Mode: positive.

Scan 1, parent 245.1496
245.1501:100 "precursor"; 100.0758:28 "C5H10NO+"; 101.0598:18 "C5H9O2+"; 118.0863:14 "C5H12NO2+"
200.1282:13 "C10H18NO3+ (loss of CH3NO)"; 228.1237:5 "C11H18NO4+ (loss of NH3)"; 145.0975:5 "C6H13N2O2+"; 84.0809:5 "C5H10N+"
182.1175:4 "C10H16NO2+ (loss of CH5NO2)"; 86.0966:4 "C5H12N+"; 70.0653:3 "C4H8N+"; 55.0547:3 "C4H7+"
142.0858:3 "C7H12NO2+"; 112.0759:3 "C6H10NO+"; 98.0600:3 "C5H8NO+"; 87.0444:3 "C4H7O2+"
131.0576:3; 116.0706:3 "C5H10NO2+"; 130.0865:2 "C6H12NO2+"; 87.0316:2
56.0499:2 "C3H6N+"; 114.0553:2 "C5H8NO2+"; 82.0653:2 "C5H8N+"; 140.1061:2
146.0926:2; 83.0492:2 "C5H7O+"; 181.0979:2 "C9H13N2O2+ (loss of C2H8O2)"; 210.1131:2 "C11H16NO3+ (loss of H2O + NH3)"
86.0599:1 "C4H8NO+"; 98.0968:1 "C6H12N+"; 164.1074:1 "C10H14NO+ (loss of CH7NO3)"; 110.0601:1 "C6H8NO+"
166.0871:1 "C9H12NO2+ (loss of C2H9NO2)"; 104.0705:1 "C4H10NO2+"; 84.0449:1 "C4H6NO+"; 186.1139:1
Assignment: Ion formula C11H21N2O4+; adduct and structure open. Likely class: Carboxylic acids and derivatives. (p = 1.00). tR 0.5 min.

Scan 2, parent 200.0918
140.0707:100 "C7H10NO2+ (loss of C2H4O2)"; 200.0918:93 "precursor"; 182.0813:80 "C9H12NO3+ (loss of H2O)"; 154.0864:60 "C8H12NO2+ (loss of CH2O2)"
136.0758:57 "C8H10NO+ (loss of CH2O2 + H2O)"; 122.0601:52 "C7H8NO+ (loss of C2H6O3)"; 164.0707:16 "C9H10NO2+ (loss of 2 H2O)"; 108.0808:11 "C7H10N+ (loss of C2H4O4)"
138.0912:5; 110.0599:5; 112.0759:5 "C6H10NO+ (loss of C3H4O3)"; 139.0755:5
154.1225:5; 182.1148:4; 94.0652:4; 93.0700:4 "C7H9+"
141.0741:4; 183.0846:4; 84.0809:3 "C5H10N+"; 86.0966:3
126.0913:3 "C7H12NO+ (loss of C2H2O3)"; 154.0500:3; 72.0811:3; 128.0707:3
70.0653:3; 69.0339:2; 137.0793:2; 155.0899:2
112.0392:2; 95.0494:2 "C6H7O+"; 137.0598:2 "C8H9O2+ (loss of CH5NO2)"; 108.0445:2
Assignment: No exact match. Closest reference: Hydroxyphenyllactic acid, O=C(O)C(O)Cc1ccc(O)cc1 ([M+H]+ 183.0652), shifted by +17.0265 (+H3N). That gives C9H14NO4+. The formula is firmer than the structure. tR 0.5 min.

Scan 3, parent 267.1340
267.1339:100 "precursor"; 150.0552:59 "C8H8NO2+"; 101.0599:37 "C5H9O2+"; 167.0815:26 "C8H11N2O2+"
55.0548:19 "C4H7+"; 149.0711:11 "C8H9N2O+"; 83.0493:10 "C5H7O+"; 136.0618:9
152.0565:8; 87.0441:6 "C4H7O2+"; 150.0771:6; 205.0967:5 "C11H13N2O2+ (loss of C2H6O2)"
168.0657:4 "C8H10NO3+ (loss of C5H9NO)"; 100.0760:4 "C5H10NO+"; 84.0809:4 "C5H10N+"; 59.0496:4 "C3H7O+"
166.0859:3 "C9H12NO2+"; 139.0865:3 "C7H11N2O+"; 152.0688:3; 181.0970:3 "C9H13N2O2+ (loss of C4H6O2)"
163.0863:3 "C9H11N2O+"; 249.1227:3 "C13H17N2O3+ (loss of H2O)"; 166.0614:3; 122.0601:3 "C7H8NO+"
121.0759:3 "C7H9N2+"; 130.0863:2 "C6H12NO2+"; 251.0662:2; 70.0654:2
249.0853:2; 250.1075:2; 128.0708:2; 110.0712:2
108.0444:2; 138.0914:2; 151.0583:2; 222.8107:2
Assignment: Ion formula C13H19N2O4+; adduct and structure open. Another ion of the same compound would help confirm this. (p = 0.97). tR 0.4 min.

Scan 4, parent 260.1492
260.1501:100 "precursor"; 86.0965:61 "C5H12N+"; 84.0809:56 "C5H10N+"; 130.0863:46 "C6H12NO2+"
101.0598:22 "C5H9O2+"; 100.0758:20 "C5H10NO+"; 144.1021:20 "C7H14NO2+"; 112.0759:18 "C6H10NO+"
242.1366:16; 224.1280:13 "C12H18NO3+ (loss of 2 H2O)"; 142.0865:13 "C7H12NO2+"; 129.1021:13
214.1441:12 "C11H20NO3+ (loss of CH2O2)"; 146.0926:12; 228.0987:11 "C11H16O5+•"; 70.0655:10 "C4H8N+"
243.0804:9; 148.0605:9 "C5H10NO4+"; 55.0547:8 "C4H7+"; 86.0604:8 "C4H8NO+"
196.1337:7 "C11H18NO2+ (loss of CH2O2 + H2O)"; 147.1131:7; 128.0706:7 "C6H10NO2+"; 126.0915:6 "C7H12NO+"
242.1742:6; 178.1227:6 "C11H16NO+ (loss of CH6O4)"; 82.0653:5 "C5H8N+"; 116.0704:5 "C5H10NO2+"
84.0446:5 "C4H6NO+"; 72.0811:5 "C4H10N+"; 83.0491:5 "C5H7O+"; 97.0651:5 "C6H9O+"
114.0914:5 "C6H12NO+"; 87.0443:5 "C4H7O2+"; 130.0498:5 "C5H8NO3+"; 160.0968:5 "C7H14NO3+"
Assignment: Likely formula C12H21NO5 ([M+H]+, ion C12H22NO5+). Likely class: Carboxylic acids and derivatives. (p = 0.92). tR 0.4 min.

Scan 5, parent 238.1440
238.1439:100 "precursor"; 138.0915:45 "C8H12NO+"; 101.0598:28 "C5H9O2+"; 120.0808:23 "C8H10N+"
55.0548:18 "C4H7+"; 138.0545:7 "C7H8NO2+"; 83.0493:6 "C5H7O+"; 136.0757:5 "C8H10NO+"
192.1019:5 "C11H14NO2+ (loss of C2H6O)"; 59.0495:5 "C3H7O+"; 84.0807:5 "C5H10N+"; 166.0863:5 "C9H12NO2+ (loss of C4H8O)"
192.0864:4; 192.0658:4; 116.0708:4 "C5H10NO2+"; 193.0973:3
221.0930:3; 152.1070:3 "C9H14NO+ (loss of C4H6O2)"; 194.0811:3 "C10H12NO3+ (loss of C3H8)"; 182.0813:3 "C9H12NO3+ (loss of C4H8)"
146.0603:3; 122.0594:2 "C7H8NO+"; 220.1349:2; 151.0866:2
109.0643:2 "C7H9O+"; 70.0654:2 "C4H8N+"; 134.0961:2 "C9H12N+"; 56.9653:2
109.0756:2; 108.9312:2; 81.0342:2 "C5H5O+"
Assignment: Ion formula C13H20NO3+; adduct and structure open. (p = 0.99). tR 0.5 min.
Chance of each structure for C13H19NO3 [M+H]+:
- 0.38 7-Angelylretronecine, CC=C(C)C(=O)OC1CCN2CC=C(CO)C12
- 0.07 CC=C(C)C(=O)OCC1=CCN2CCC(O)C12
- 0.06 CC=C(C)C(=O)OCC1=CCN2CC(O)CC12
- 0.05 CC=C(C)C(=O)OC1CC2C(CO)=CCN2C1
- 0.44 something else

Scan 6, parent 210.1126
210.1125:100 "precursor"; 110.0601:55 "C6H8NO+"; 101.0598:28 "C5H9O2+"; 164.0707:18 "C9H10NO2+ (loss of C2H6O)"
55.0547:16 "C4H7+"; 124.0758:11 "C7H10NO+ (loss of C4H6O2)"; 186.9658:11; 192.1020:10 "C11H14NO2+ (loss of H2O)"
83.0492:9 "C5H7O+"; 192.0653:9; 166.0852:9; 187.9171:8
87.0444:7 "C4H7O2+"; 164.1068:6 "C10H14NO+ (loss of CH2O2)"; 194.0821:6 "C10H12NO3+ (loss of CH4)"; 205.9265:5
138.0916:4 "C8H12NO+ (loss of C3H4O2)"; 82.0652:4 "C5H8N+"; 56.0502:3 "C3H6N+"
Assignment: Likely formula C11H15NO3 ([M+H]+, ion C11H16NO3+). (p = 0.77). tR 0.6 min.

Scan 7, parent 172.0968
172.0966:100 "precursor"; 126.0914:67 "C7H12NO+ (loss of CH2O2)"; 154.0864:61 "C8H12NO2+ (loss of H2O)"; 101.0596:46 "C5H9O2+ (loss of C3H5NO)"
72.0447:43 "C3H6NO+"; 86.0965:34 "C5H12N+ (loss of C3H2O3)"; 148.9774:26; 144.1020:21 "C7H14NO2+ (loss of CO)"
86.0602:20 "C4H8NO+ (loss of C4H6O2)"; 55.0547:19 "C4H7+"; 70.0654:18 "C4H8N+"; 112.0758:18 "C6H10NO+ (loss of C2H4O2)"
84.0810:17 "C5H10N+ (loss of C3H4O3)"; 114.0916:14 "C6H12NO+ (loss of C2H2O2)"; 154.1224:14; 126.0549:13 "C6H8NO2+ (loss of C2H6O)"
98.0964:13 "C6H12N+ (loss of C2H2O3)"; 109.1011:12; 69.0339:11 "C4H5O+"; 98.0601:10 "C5H8NO+ (loss of C3H6O2)"
136.0755:10 "C8H10NO+ (loss of 2 H2O)"; 83.0492:10 "C5H7O+ (loss of C3H7NO2)"; 110.0601:10 "C6H8NO+ (loss of C2H6O2)"; 128.1070:9 "C7H14NO+ (loss of CO2)"
56.9652:9; 69.0704:9 "C5H9+"; 137.0596:8 "C8H9O2+ (loss of H2O + NH3)"; 150.0139:8
127.0750:8 "C7H11O2+ (loss of CH3NO)"; 72.0811:7 "C4H10N+"; 124.0755:7 "C7H10NO+ (loss of CH4O2)"; 67.0548:7 "C5H7+"
155.0697:7 "C8H11O3+ (loss of NH3)"; 130.0866:7 "C6H12NO2+ (loss of C2H2O)"; 100.0756:7 "C5H10NO+ (loss of C3H4O2)"; 116.0707:7 "C5H10NO2+ (loss of C3H4O)"
Assignment: Likely formula C8H13NO3 ([M+H]+, ion C8H14NO3+). (p = 0.82). tR 0.5 min.

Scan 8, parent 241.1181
241.1188:100 "precursor"; 124.0758:23 "C7H10NO+"; 101.0598:23 "C5H9O2+"; 223.1078:16 "C11H15N2O3+ (loss of H2O)"
84.0810:15 "C5H10N+"; 118.0866:13 "C5H12NO2+"; 123.0553:11 "C6H7N2O+"; 140.0707:10 "C7H10NO2+"
70.0654:10 "C4H8N+"; 87.0443:10 "C4H7O2+"; 141.0661:9 "C6H9N2O2+"; 164.0710:9 "C9H10NO2+ (loss of C2H7NO2)"
55.0548:9 "C4H7+"; 124.0394:8 "C6H6NO2+"; 155.0821:8 "C7H11N2O2+ (loss of C4H6O2)"; 195.1129:8 "C10H15N2O2+ (loss of CH2O2)"
196.0597:8 "C9H10NO4+ (loss of C2H7N)"; 142.0503:8 "C6H8NO3+ (loss of C5H9NO)"; 126.0550:7 "C6H8NO2+"; 223.1440:7
224.0551:7; 152.0707:7 "C8H10NO2+ (loss of C3H7NO2)"; 100.0757:6 "C5H10NO+"; 128.0708:6 "C6H10NO2+"
122.0601:6 "C7H8NO+"; 83.0494:6 "C5H7O+"; 177.1021:6 "C10H13N2O+ (loss of CH2O2 + H2O)"; 82.0654:6 "C5H8N+"
195.0770:5 "C9H11N2O3+ (loss of C2H6O)"; 224.0905:5; 150.0554:5 "C8H8NO2+ (loss of C3H9NO2)"; 196.0955:5
138.0921:5 "C8H12NO+"; 140.0343:5 "C6H6NO3+"; 126.0917:5 "C7H12NO+"; 142.0865:5 "C7H12NO2+ (loss of C4H5NO2)"
Assignment: Tentative composition C11H17N2O4+. (p = 0.53). tR 0.4 min.

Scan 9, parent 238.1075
238.1081:100 "precursor"; 138.0551:57 "C7H8NO2+"; 101.0599:51 "C5H9O2+"; 136.0758:32 "C8H10NO+"
55.0548:32 "C4H7+"; 138.0914:32 "C8H12NO+"; 87.0441:23 "C4H7O2+"; 192.0876:19
182.0813:19 "C9H12NO3+ (loss of C3H4O)"; 153.1011:15; 192.1019:15 "C11H14NO2+ (loss of CH2O2)"; 83.0494:15 "C5H7O+"
193.0973:12; 194.0815:12 "C10H12NO3+ (loss of C2H4O)"; 152.0706:12 "C8H10NO2+ (loss of C4H6O2)"; 139.0863:12
220.0965:11 "C12H14NO3+ (loss of H2O)"; 221.0930:11; 146.0597:10 "C9H8NO+ (loss of C3H8O3)"; 166.0862:10 "C9H12NO2+ (loss of C3H4O2)"
84.0810:9 "C5H10N+"; 165.0551:9 "C9H9O3+ (loss of C3H7NO)"; 120.0807:9 "C8H10N+"; 70.0654:8 "C4H8N+"
58.0657:8 "C3H8N+"; 109.0651:7 "C7H9O+"; 137.0701:7; 192.0645:7
179.0817:7; 108.0810:7 "C7H10N+"; 178.0858:6 "C10H12NO2+ (loss of C2H4O2)"; 220.0607:6
72.0814:6 "C4H10N+"; 95.0607:6; 139.0499:6; 122.0241:6 "C6H4NO2+"
Assignment: Ion formula C12H16NO4+; adduct and structure open. (p = 1.00). tR 0.4 min.

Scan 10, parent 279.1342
136.0759:100 "C8H10NO+ tyrosine immonium"; 116.0707:99 "C5H10NO2+ (piece *N1CCCC1C(=O)O)"; 279.1339:29 "precursor"; 70.0655:21 "C4H8N+ pyrrolinium (proline/pyrrolidine immonium)"
262.1067:12 "C14H16NO4+ (loss of NH3)"; 234.1116:10; 91.0542:9 "C7H7+ benzyl/tropylium"; 215.1393:7
261.1218:6; 128.0709:6; 119.0494:6 "C8H7O+"; 114.0549:6 "C5H8NO2+ (piece *N1CCCC1C(=O)O)"
149.0233:4; 137.0788:4; 166.0609:4; 120.0810:4 "C8H10N+ phenylalanine immonium"
74.0603:4; 132.0809:4 "C9H10N+"; 233.1305:3; 216.1028:3 "C13H14NO2+ (loss of CH5NO2)"
87.0443:3; 156.0820:3; 147.0433:3 "C9H7O2+"; 141.1022:3
261.0843:3; 101.0594:2; 169.1340:2; 117.0738:2
171.8129:2; 178.0866:2
Assignment: [M+H]+, C14H18N2O4, NC(Cc1ccc(O)cc1)C(=O)N1CCCC1C(=O)O, tyrosyl-proline [level 2] Regioisomers cannot be ruled out by MS2. (Carboxylic acids and derivatives). tR 0.6 min.

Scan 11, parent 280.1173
234.1124:100 "C13H16NO3+ (loss of CH2O2)"; 120.0810:90 "C8H10N+"; 262.1070:79 "C14H16NO4+ (loss of H2O)"; 280.1169:45 "precursor"
132.0808:36 "C9H10N+"; 91.0544:36 "C7H7+"; 131.0576:35; 130.0652:24 "C9H8N+"
128.0704:23 "C6H10NO2+"; 101.0598:23 "C5H9O2+"; 156.0811:21 "C11H10N+"; 144.0806:21 "C10H10N+"
84.0809:19 "C5H10N+"; 150.0536:18; 216.1014:16 "C13H14NO2+ (loss of CH2O2 + H2O)"; 198.0917:16 "C13H12NO+ (loss of CH6O4)"
165.0884:14; 136.0621:14; 55.0547:13 "C4H7+"; 131.0493:13 "C9H7O+"
138.0530:12; 166.0616:12 "C9H10O3+•"; 72.0811:12 "C4H10N+"; 87.0313:12
163.0869:11; 100.0760:11 "C5H10NO+"; 263.1035:10; 70.0655:9 "C4H8N+"
196.0930:9; 244.0993:9; 261.0862:9; 235.1136:8
69.0336:8 "C4H5O+"; 83.0494:8 "C5H7O+"; 108.0442:8 "C6H6NO+"; 173.0715:7
Assignment: Ion formula C14H18NO5+; adduct and structure open. Likely class: Carboxylic acids and derivatives. (p = 0.99). tR 0.5 min.

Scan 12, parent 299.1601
299.1606:100 "precursor"; 101.0597:13 "C5H9O2+"; 281.1502:10 "C14H21N2O4+ (loss of H2O)"; 181.0971:9 "C9H13N2O2+"
199.1081:9 "C9H15N2O3+"; 55.0547:7 "C4H7+"; 122.0601:7 "C7H8NO+"; 84.0809:7 "C5H10N+"
112.0758:6 "C6H10NO+"; 130.0863:6 "C6H12NO2+"; 70.0653:6 "C4H8N+"; 116.0705:5 "C5H10NO2+"
118.0865:4 "C5H12NO2+"; 100.0759:4 "C5H10NO+"; 95.0605:4 "C5H7N2+"; 156.1014:4 "C8H14NO2+"
127.0502:4 "C5H7N2O2+"; 253.1556:4 "C13H21N2O3+ (loss of CH2O2)"; 282.0984:3; 138.1281:3 "C9H16N+"
168.0667:3; 59.0494:3 "C3H7O+"; 82.0656:3 "C5H8N+"; 75.9704:3
Assignment: Ion formula C14H23N2O5+; adduct and structure open. (p = 0.96). tR 0.5 min.

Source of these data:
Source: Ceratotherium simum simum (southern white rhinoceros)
Instrument: Q Exactive
Material: feces
Method: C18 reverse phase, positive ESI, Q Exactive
Health: healthy
Extract: methanol-water (1:1)
Sex: female
Project: SD Zoo - Rhino fecal samples 2019
